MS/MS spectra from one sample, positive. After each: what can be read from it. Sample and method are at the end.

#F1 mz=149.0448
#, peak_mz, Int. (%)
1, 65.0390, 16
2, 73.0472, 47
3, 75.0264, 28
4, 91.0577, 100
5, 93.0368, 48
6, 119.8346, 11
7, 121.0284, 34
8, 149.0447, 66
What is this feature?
Not annotated. Elutes at 156 s.

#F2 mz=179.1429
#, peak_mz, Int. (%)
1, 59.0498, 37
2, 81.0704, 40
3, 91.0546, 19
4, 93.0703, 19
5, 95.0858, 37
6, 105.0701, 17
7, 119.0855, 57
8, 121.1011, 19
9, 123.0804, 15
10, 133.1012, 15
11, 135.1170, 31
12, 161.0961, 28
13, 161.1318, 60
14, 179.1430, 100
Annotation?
Composition C12H19O+; not identified further. Confidence 1.00. Elutes at 269 s.
Peak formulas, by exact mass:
179.1430 C12H19O+ (precursor)
161.1318 C12H17+ loss of H2O
135.1170 C10H15+ loss of C2H4O
133.1012 C10H13+ loss of C2H6O
123.0804 C8H11O+ loss of C4H8
121.1011 C9H13+ loss of C3H6O
119.0855 C9H11+ loss of C3H8O
105.0701 C8H9+ loss of C4H10O
95.0858 C7H11+ loss of C5H8O
93.0703 C7H9+ loss of C5H10O
91.0546 C7H7+ loss of C5H12O
81.0704 C6H9+ loss of C6H10O
59.0498 C3H7O+

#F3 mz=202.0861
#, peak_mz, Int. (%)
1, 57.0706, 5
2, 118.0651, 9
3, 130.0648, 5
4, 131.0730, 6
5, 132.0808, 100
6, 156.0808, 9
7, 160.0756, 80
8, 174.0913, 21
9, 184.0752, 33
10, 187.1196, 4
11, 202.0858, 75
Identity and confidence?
Formula only (level 4): ion C12H12NO2+; adduct uncertain. Elutes at 222 s.
Peak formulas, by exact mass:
202.0858 C12H12NO2+ (precursor)
184.0752 C12H10NO+ loss of H2O
174.0913 C11H12NO+ loss of CO
160.0756 C10H10NO+ loss of C2H2O
156.0808 C11H10N+ loss of CH2O2
132.0808 C9H10N+ loss of C3H2O2
130.0648 C9H8N+ loss of C3H4O2
118.0651 C8H8N+ loss of C4H4O2

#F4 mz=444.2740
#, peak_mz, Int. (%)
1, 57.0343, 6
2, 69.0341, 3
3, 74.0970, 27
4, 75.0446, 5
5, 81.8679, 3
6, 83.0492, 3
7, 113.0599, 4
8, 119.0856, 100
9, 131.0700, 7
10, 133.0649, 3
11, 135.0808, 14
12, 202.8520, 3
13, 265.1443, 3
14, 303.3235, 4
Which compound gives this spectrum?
The ion is best explained as C26H38NO5+. Elutes at 327 s.
Peak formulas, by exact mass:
135.0808 C9H11O+
131.0700 C6H11O3+
119.0856 C9H11+
75.0446 C3H7O2+
74.0970 C4H12N+
57.0343 C3H5O+

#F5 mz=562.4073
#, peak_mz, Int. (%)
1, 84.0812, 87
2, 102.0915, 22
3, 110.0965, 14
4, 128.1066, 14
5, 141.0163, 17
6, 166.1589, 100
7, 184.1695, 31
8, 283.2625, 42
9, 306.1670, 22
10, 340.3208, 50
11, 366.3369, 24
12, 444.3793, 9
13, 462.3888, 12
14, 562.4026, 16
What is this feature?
Ion C31H57NNaO6+, likely [M+Na]+ of C31H57NO6; structure open. Class: Fatty Acyls. Confidence 0.96. Elutes at 320 s.
Chance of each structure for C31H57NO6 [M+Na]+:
CCCCCCCCCCCCCCCC(=O)OCCN1C(C)(C)CC(OC(=O)CCC(=O)O)CC1(C)C (in silico): 19%
something else: 81%
Peak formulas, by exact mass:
562.4026 C31H57NNaO6+ (precursor)
366.3369 C23H44NO2+
340.3208 C21H42NO2+
306.1670 C15H25NNaO4+
184.1695 C11H22NO+
166.1589 C11H20N+
141.0163 C4H6NaO4+
128.1066 C7H14NO+
110.0965 C7H12N+
102.0915 C5H12NO+
84.0812 C5H10N+

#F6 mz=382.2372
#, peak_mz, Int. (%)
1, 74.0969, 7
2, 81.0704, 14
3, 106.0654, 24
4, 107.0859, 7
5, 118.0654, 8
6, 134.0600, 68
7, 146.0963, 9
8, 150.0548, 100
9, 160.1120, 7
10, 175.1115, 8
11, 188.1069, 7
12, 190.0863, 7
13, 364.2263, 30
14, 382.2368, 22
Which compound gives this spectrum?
Composition C24H32NO3+; not identified further. Confidence 0.99. Elutes at 316 s.
Peak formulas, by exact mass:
382.2368 C24H32NO3+ (precursor)
190.0863 C11H12NO2+
188.1069 C12H14NO+
175.1115 C12H15O+
160.1120 C11H14N+
150.0548 C8H8NO2+
146.0963 C10H12N+
134.0600 C8H8NO+
118.0654 C8H8N+
107.0859 C8H11+
106.0654 C7H8N+
81.0704 C6H9+
74.0969 C4H12N+

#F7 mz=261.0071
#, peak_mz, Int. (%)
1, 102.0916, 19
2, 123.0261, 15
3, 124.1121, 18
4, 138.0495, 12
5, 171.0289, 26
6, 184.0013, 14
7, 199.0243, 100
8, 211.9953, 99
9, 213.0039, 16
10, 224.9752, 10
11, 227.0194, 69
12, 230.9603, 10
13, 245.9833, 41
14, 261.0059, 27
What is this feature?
Composition C10H13O2S3+; not identified further. Class: Organooxygen compounds. Confidence 1.00. Elutes at 217 s.
Peak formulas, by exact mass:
261.0059 C10H13O2S3+ (precursor)
245.9833 C9H10O2S3+•
230.9603 C8H7O2S3+ loss of C2H6
227.0194 C10H11O2S2+ loss of H2S
213.0039 C9H9O2S2+ loss of CH4S
211.9953 C9H8O2S2+•
199.0243 C9H11OS2+ loss of CH2OS
184.0013 C8H8OS2+•
171.0289 C8H11S2+ loss of C2H2O2S
138.0495 C8H10S+•
123.0261 C7H7S+

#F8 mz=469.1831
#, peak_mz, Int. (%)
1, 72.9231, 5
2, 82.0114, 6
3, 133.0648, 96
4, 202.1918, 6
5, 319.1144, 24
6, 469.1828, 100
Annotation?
Composition C24H30NaO8+; not identified further. Confidence 0.97. Elutes at 248 s.
Peak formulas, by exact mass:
469.1828 C24H30NaO8+ (precursor)
133.0648 C9H9O+

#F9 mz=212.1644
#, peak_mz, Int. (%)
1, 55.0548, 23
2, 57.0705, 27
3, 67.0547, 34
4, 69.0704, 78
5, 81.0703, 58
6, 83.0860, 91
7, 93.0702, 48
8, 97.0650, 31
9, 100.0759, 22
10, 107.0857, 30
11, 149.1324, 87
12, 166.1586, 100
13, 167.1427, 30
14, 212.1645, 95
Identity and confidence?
Composition C12H22NO2+; not identified further. Confidence 1.00. Elutes at 195 s.
Chance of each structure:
azacyclotridecane-2,13-dione, O=C1CCCCCCCCCCC(=O)N1 as [M+H]+: 16%
12-amino-12-oxododecanoic acid, NC(=O)CCCCCCCCCCC(=O)O as [M+H-H2O]+ (in silico): 9%
something else: 75%
Peak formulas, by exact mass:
212.1645 C12H22NO2+ (precursor)
167.1427 C11H19O+ loss of CH3NO
166.1586 C11H20N+ loss of CH2O2
149.1324 C11H17+ loss of CH5NO2
107.0857 C8H11+
100.0759 C5H10NO+
97.0650 C6H9O+
93.0702 C7H9+
83.0860 C6H11+
81.0703 C6H9+
69.0704 C5H9+
67.0547 C5H7+
57.0705 C4H9+
55.0548 C4H7+

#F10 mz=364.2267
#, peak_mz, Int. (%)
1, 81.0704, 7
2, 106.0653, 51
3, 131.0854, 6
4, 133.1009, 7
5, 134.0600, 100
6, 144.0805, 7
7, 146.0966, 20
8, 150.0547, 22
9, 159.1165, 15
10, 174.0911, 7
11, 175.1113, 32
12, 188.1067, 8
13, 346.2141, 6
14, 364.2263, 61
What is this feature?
Composition C24H30NO2+; not identified further. Confidence 0.99. Co-elutes with F6, which gives this ion as a fragment: possibly formed in the source. Elutes at 317 s.
Peak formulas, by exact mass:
364.2263 C24H30NO2+ (precursor)
188.1067 C12H14NO+
175.1113 C12H15O+
174.0911 C11H12NO+
159.1165 C12H15+
150.0547 C8H8NO2+
146.0966 C10H12N+
144.0805 C10H10N+
134.0600 C8H8NO+
133.1009 C10H13+
131.0854 C10H11+
106.0653 C7H8N+
81.0704 C6H9+

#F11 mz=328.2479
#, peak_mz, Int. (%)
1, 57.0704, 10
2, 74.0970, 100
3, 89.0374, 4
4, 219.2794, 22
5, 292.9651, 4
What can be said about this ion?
Composition C18H34NO4+; not identified further. Confidence 0.95. Elutes at 247 s.
Peak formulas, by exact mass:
74.0970 C4H12N+
57.0704 C4H9+

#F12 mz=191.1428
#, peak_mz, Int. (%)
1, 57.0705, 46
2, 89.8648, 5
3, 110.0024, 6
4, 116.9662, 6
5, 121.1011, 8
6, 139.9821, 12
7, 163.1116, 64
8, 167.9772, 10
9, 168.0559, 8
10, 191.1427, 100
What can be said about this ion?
Composition C13H19O+; not identified further. Confidence 1.00. Elutes at 281 s.
Peak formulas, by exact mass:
191.1427 C13H19O+ (precursor)
163.1116 C11H15O+ loss of C2H4
121.1011 C9H13+ loss of C4H6O
57.0705 C4H9+

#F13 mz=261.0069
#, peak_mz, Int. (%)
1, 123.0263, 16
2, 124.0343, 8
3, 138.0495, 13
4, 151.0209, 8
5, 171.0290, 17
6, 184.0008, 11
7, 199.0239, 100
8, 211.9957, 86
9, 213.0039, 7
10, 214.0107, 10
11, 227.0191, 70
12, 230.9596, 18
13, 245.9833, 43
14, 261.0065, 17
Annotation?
Ion C10H13O2S3+, likely [M+H]+ of C10H12O2S3; structure open. Class: Organooxygen compounds. Confidence 0.96. Elutes at 265 s.
Chance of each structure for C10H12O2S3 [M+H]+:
CSC1=C(C)C(=O)C(SC)=C(SC)C1=O: 30%
CSC1=C(C)C(SC)=C(SC)C(=O)C1=O (in silico): 3%
something else: 67%
Peak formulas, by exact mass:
261.0065 C10H13O2S3+ (precursor)
245.9833 C9H10O2S3+•
230.9596 C8H7O2S3+ loss of C2H6
227.0191 C10H11O2S2+ loss of H2S
213.0039 C9H9O2S2+ loss of CH4S
211.9957 C9H8O2S2+•
199.0239 C9H11OS2+ loss of CH2OS
184.0008 C8H8OS2+•
171.0290 C8H11S2+ loss of C2H2O2S
151.0209 C8H7OS+
138.0495 C8H10S+•
123.0263 C7H7S+

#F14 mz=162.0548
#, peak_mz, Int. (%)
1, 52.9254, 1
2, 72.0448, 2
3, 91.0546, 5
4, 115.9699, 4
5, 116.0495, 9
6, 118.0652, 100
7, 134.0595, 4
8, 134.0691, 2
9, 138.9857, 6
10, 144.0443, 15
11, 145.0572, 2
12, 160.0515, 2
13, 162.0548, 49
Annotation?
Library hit: Indole-3-carboxylic acid; C9H7NO2; [M+H]+; O=C(O)c1c[nH]c2ccccc12. Class: Organoheterocyclic compounds > Indoles and derivatives. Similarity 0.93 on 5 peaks. Elutes at 136 s.
Peak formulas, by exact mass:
144.0443 C9H6NO+ loss of H2O
134.0595 C8H8NO+ loss of CO
118.0652 C8H8N+ loss of CO2
116.0495 C8H6N+ loss of CH2O2
91.0546 C7H7+ loss of C2HNO2

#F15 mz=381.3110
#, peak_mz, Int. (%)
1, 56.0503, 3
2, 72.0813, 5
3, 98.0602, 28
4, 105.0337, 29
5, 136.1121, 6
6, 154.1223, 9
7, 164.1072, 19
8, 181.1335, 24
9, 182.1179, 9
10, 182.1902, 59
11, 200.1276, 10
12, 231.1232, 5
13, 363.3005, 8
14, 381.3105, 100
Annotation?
Ion C22H41N2O3+, likely [M+H]+ of C22H40N2O3; structure open. Confidence 0.85. Elutes at 250 s.
Chance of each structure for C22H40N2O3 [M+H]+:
CC1(C)CC2(CC(C)(C)N1O)OC1(CCCCCCCCCCC1)NC2=O: 29%
CC1(C)CC2(CC(C)(CO)N1)OC1(CCCCCCCCCCC1)NC2=O (in silico): 4%
something else: 67%
Peak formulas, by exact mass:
381.3105 C22H41N2O3+ (precursor)
363.3005 C22H39N2O2+ loss of H2O
200.1276 C10H18NO3+
182.1902 C12H24N+
182.1179 C10H16NO2+
181.1335 C10H17N2O+
164.1072 C10H14NO+
154.1223 C9H16NO+
136.1121 C9H14N+
105.0337 C7H5O+
98.0602 C5H8NO+
72.0813 C4H10N+
56.0503 C3H6N+

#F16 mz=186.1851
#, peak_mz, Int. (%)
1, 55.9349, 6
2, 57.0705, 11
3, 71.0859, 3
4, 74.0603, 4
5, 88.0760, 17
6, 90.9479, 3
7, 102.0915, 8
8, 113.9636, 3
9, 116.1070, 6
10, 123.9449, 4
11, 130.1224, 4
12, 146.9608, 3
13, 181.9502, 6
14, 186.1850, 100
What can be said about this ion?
Ion C11H24NO+, likely [M+H]+ of C11H23NO; structure open. Confidence 0.95. Elutes at 286 s.
Chance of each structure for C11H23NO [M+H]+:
undecanamide, CCCCCCCCCCC(N)=O: 30%
something else: 70%
Peak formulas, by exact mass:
186.1850 C11H24NO+ (precursor)
130.1224 C7H16NO+ loss of C4H8
116.1070 C6H14NO+ loss of C5H10
102.0915 C5H12NO+ loss of C6H12
88.0760 C4H10NO+ loss of C7H14
74.0603 C3H8NO+
71.0859 C5H11+
57.0705 C4H9+

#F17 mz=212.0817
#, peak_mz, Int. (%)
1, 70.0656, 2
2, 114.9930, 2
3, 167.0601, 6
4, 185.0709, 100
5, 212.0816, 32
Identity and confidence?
Ion C12H10N3O+, likely [M+H]+ of C12H9N3O; structure open. Confidence 0.99. Elutes at 202 s.
Chance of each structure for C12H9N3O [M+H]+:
9H-Pyrido[3,4-b]indole-1-carboxamide, NC(=O)c1nccc2c1[nH]c1ccccc12: 25%
9H-pyrido[3,4-b]indole-3-carboxamide, NC(=O)c1cc2c(cn1)[nH]c1ccccc12: 12%
something else: 63%
Peak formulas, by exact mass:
212.0816 C12H10N3O+ (precursor)
185.0709 C11H9N2O+ loss of HCN
167.0601 C11H7N2+ loss of CH3NO

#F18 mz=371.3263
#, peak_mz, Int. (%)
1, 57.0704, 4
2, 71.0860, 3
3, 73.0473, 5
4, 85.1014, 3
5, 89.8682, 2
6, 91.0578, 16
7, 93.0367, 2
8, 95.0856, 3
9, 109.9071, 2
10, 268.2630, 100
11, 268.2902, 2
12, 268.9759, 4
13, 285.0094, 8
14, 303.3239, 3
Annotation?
Composition C21H43N2O3+; not identified further. Confidence 1.00. Elutes at 283 s.
Peak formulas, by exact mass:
268.2630 C17H34NO+
57.0704 C4H9+

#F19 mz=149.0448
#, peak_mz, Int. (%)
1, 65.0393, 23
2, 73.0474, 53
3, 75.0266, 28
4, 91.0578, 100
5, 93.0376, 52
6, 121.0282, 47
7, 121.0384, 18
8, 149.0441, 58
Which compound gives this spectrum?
Unassigned. Elutes at 236 s.

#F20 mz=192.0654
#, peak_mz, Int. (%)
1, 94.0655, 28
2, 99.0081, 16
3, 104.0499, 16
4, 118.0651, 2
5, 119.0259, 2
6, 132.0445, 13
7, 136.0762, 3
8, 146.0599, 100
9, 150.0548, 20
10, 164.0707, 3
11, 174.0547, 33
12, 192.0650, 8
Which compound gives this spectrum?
Composition C10H10NO3+; not identified further. Confidence 1.00. Elutes at 197 s.
Peak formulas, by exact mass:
192.0650 C10H10NO3+ (precursor)
174.0547 C10H8NO2+ loss of H2O
150.0548 C8H8NO2+ loss of C2H2O
146.0599 C9H8NO+ loss of CH2O2
132.0445 C8H6NO+ loss of C2H4O2
104.0499 C7H6N+ loss of C3H4O3
99.0081 C4H3O3+ loss of C6H7N
94.0655 C6H8N+ loss of C4H2O3

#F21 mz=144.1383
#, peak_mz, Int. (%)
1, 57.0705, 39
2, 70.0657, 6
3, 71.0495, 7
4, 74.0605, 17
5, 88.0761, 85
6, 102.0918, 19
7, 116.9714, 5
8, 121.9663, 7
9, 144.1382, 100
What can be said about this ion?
Ion C8H18NO+, likely [M+H]+ of C8H17NO; structure open. Confidence 0.91. Elutes at 190 s.
Peak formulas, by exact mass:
144.1382 C8H18NO+ (precursor)
102.0918 C5H12NO+ loss of C3H6
88.0761 C4H10NO+ loss of C4H8
74.0605 C3H8NO+ loss of C5H10
71.0495 C4H7O+ loss of C4H11N
70.0657 C4H8N+ loss of C4H10O
57.0705 C4H9+ loss of C4H9NO

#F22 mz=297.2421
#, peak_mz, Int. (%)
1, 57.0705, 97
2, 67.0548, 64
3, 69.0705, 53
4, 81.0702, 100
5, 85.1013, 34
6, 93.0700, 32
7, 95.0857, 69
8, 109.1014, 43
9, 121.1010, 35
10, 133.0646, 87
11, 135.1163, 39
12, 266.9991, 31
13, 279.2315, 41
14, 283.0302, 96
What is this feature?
Composition C18H33O3+; not identified further. Confidence 1.00. Elutes at 263 s.
Peak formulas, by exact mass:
279.2315 C18H31O2+ loss of H2O
135.1163 C10H15+
133.0646 C9H9O+
121.1010 C9H13+
109.1014 C8H13+
95.0857 C7H11+
93.0700 C7H9+
85.1013 C6H13+
81.0702 C6H9+
69.0705 C5H9+
67.0548 C5H7+
57.0705 C4H9+

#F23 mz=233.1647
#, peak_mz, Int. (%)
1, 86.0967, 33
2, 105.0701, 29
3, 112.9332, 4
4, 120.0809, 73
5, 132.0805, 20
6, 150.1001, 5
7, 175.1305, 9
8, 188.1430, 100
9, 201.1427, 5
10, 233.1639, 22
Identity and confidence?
Composition C14H21N2O+; not identified further. Class: Carboxylic acids and derivatives. Confidence 0.99. Elutes at 170 s.
Peak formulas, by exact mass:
233.1639 C14H21N2O+ (precursor)
188.1430 C13H18N+ loss of CH3NO
132.0805 C9H10N+
120.0809 C8H10N+
105.0701 C8H9+
86.0967 C5H12N+

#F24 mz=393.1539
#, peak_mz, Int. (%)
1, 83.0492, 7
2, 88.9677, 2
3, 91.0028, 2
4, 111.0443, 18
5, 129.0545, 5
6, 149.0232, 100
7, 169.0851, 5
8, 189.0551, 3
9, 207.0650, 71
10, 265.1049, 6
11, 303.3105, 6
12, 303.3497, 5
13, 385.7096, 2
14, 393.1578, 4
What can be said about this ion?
Best ion formula, uncertain: C20H25O8+. Confidence 0.64. Elutes at 298 s.
Chance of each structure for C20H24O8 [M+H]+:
O=C1CCCCC(=O)OCCCOC(=O)c2ccccc2C(=O)OCCCO1 (in silico): 12%
O=C1CCCCC(=O)OCCCOC(=O)c2ccc(cc2)C(=O)OCCCO1 (in silico): 3%
something else: 85%
Peak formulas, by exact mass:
393.1578 C20H25O8+ (precursor)
207.0650 C11H11O4+
149.0232 C8H5O3+
129.0545 C6H9O3+
111.0443 C6H7O2+
83.0492 C5H7O+

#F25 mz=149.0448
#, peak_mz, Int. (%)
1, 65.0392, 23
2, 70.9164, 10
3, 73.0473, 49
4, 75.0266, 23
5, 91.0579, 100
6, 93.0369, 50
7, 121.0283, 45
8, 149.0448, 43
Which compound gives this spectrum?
Unassigned. Elutes at 204 s.

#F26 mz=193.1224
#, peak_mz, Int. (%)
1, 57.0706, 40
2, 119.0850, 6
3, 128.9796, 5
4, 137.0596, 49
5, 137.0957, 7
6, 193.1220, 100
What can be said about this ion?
Ion C12H17O2+, likely [M+H]+ of C12H16O2; structure open. Confidence 0.97. Elutes at 253 s.
Peak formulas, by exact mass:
193.1220 C12H17O2+ (precursor)
137.0957 C9H13O+ loss of C3H4O
137.0596 C8H9O2+ loss of C4H8
119.0850 C9H11+ loss of C3H6O2
57.0706 C4H9+

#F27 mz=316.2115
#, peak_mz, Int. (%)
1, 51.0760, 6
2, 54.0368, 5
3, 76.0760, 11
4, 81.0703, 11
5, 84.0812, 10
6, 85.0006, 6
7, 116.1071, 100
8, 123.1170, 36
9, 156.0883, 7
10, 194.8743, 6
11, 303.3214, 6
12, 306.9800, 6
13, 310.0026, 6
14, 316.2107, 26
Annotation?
Ion C16H30NO5+, likely [M+H]+ of C16H29NO5; structure open. Confidence 0.97. Elutes at 230 s.
Chance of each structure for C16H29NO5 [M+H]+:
CCCON1C(C)(C)CC(OC(=O)CCC(=O)O)CC1(C)C: 7%
COCCN1C(C)(C)CC(OC(=O)CCC(=O)O)CC1(C)C (in silico): 6%
something else: 87%
Peak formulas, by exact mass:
316.2107 C16H30NO5+ (precursor)
123.1170 C9H15+
116.1071 C6H14NO+
84.0812 C5H10N+
81.0703 C6H9+
76.0760 C3H10NO+

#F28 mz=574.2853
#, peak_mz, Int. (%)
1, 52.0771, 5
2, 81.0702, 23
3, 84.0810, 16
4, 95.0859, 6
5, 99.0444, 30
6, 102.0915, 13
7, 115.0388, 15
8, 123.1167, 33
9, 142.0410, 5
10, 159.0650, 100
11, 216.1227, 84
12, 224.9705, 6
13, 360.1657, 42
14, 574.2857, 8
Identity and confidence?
Best ion formula, uncertain: C27H44NO12+. Confidence 0.78. Elutes at 154 s.
Peak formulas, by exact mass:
574.2857 C27H44NO12+ (precursor)
360.1657 C16H26NO8+
216.1227 C10H18NO4+
159.0650 C7H11O4+
123.1167 C9H15+
115.0388 C5H7O3+
102.0915 C5H12NO+
99.0444 C5H7O2+
95.0859 C7H11+
84.0810 C5H10N+
81.0702 C6H9+

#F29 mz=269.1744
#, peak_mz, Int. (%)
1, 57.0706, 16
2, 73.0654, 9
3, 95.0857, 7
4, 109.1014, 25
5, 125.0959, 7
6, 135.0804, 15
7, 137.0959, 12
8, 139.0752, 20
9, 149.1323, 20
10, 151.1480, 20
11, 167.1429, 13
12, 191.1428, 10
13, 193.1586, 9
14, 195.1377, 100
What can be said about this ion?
Ion C15H25O4+, likely [M+H]+ of C15H24O4; structure open. Confidence 0.91. Elutes at 297 s.
Peak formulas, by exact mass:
195.1377 C12H19O2+ loss of C3H6O2
193.1586 C13H21O+ loss of C2H4O3
191.1428 C13H19O+ loss of C2H6O3
167.1429 C11H19O+
151.1480 C11H19+
149.1323 C11H17+
139.0752 C8H11O2+
137.0959 C9H13O+
135.0804 C9H11O+
125.0959 C8H13O+
109.1014 C8H13+
95.0857 C7H11+
73.0654 C4H9O+
57.0706 C4H9+

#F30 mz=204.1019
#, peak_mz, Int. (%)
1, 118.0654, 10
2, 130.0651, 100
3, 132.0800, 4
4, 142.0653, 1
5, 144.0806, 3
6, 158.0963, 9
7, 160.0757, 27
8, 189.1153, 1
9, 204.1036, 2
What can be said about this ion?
Composition C12H14NO2+; not identified further. Class: Indoles and derivatives. Confidence 0.99. Elutes at 153 s.
Peak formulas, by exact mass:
204.1036 C12H14NO2+ (precursor)
160.0757 C10H10NO+ loss of C2H4O
158.0963 C11H12N+ loss of CH2O2
132.0800 C9H10N+ loss of C3H4O2
130.0651 C9H8N+ loss of C3H6O2
118.0654 C8H8N+ loss of C4H6O2

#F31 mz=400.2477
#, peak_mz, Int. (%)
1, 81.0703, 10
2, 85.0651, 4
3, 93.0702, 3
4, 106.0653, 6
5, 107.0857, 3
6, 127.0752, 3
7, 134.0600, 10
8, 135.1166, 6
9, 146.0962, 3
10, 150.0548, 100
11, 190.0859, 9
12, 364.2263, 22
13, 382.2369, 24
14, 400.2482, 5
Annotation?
Ion C24H34NO4+, likely [M+H]+ of C24H33NO4; structure open. Confidence 0.85. Elutes at 316 s.
Chance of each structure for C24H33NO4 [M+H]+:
CC(=CCCC(C)=CCc1cc(C(=O)O)ccc1N)CCC=C(C)CCC(=O)O (in silico): 17%
something else: 83%
Peak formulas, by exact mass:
400.2482 C24H34NO4+ (precursor)
190.0859 C11H12NO2+
150.0548 C8H8NO2+
135.1166 C10H15+
134.0600 C8H8NO+
106.0653 C7H8N+
81.0703 C6H9+

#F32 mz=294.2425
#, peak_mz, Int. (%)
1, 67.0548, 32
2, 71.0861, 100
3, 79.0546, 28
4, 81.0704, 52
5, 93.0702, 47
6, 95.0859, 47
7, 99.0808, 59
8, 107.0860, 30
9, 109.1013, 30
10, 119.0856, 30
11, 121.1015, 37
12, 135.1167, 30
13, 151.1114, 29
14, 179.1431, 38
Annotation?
Composition C18H32NO2+; not identified further. Confidence 0.90. Elutes at 312 s.
Peak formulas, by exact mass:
179.1431 C12H19O+
151.1114 C10H15O+
135.1167 C10H15+
121.1015 C9H13+
119.0856 C9H11+
109.1013 C8H13+
107.0860 C8H11+
99.0808 C6H11O+
95.0859 C7H11+
93.0702 C7H9+
81.0704 C6H9+
79.0546 C6H7+
71.0861 C5H11+
67.0548 C5H7+

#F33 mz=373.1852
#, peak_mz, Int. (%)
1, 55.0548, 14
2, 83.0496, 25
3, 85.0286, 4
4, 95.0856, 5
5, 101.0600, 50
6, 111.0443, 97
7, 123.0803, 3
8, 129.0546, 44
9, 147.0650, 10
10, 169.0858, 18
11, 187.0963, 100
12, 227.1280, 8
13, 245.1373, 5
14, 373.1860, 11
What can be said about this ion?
Composition C18H29O8+; not identified further. Confidence 0.96. Elutes at 261 s.
Peak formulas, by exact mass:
373.1860 C18H29O8+ (precursor)
227.1280 C12H19O4+
187.0963 C9H15O4+
169.0858 C9H13O3+
147.0650 C6H11O4+
129.0546 C6H9O3+
111.0443 C6H7O2+
101.0600 C5H9O2+
95.0856 C7H11+
85.0286 C4H5O2+
83.0496 C5H7O+
55.0548 C4H7+

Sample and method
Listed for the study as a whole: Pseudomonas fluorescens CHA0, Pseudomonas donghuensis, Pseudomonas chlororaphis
Instrument: Q Exactive HF
Preparation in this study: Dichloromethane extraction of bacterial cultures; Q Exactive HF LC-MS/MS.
Extract: dichloromethane
Data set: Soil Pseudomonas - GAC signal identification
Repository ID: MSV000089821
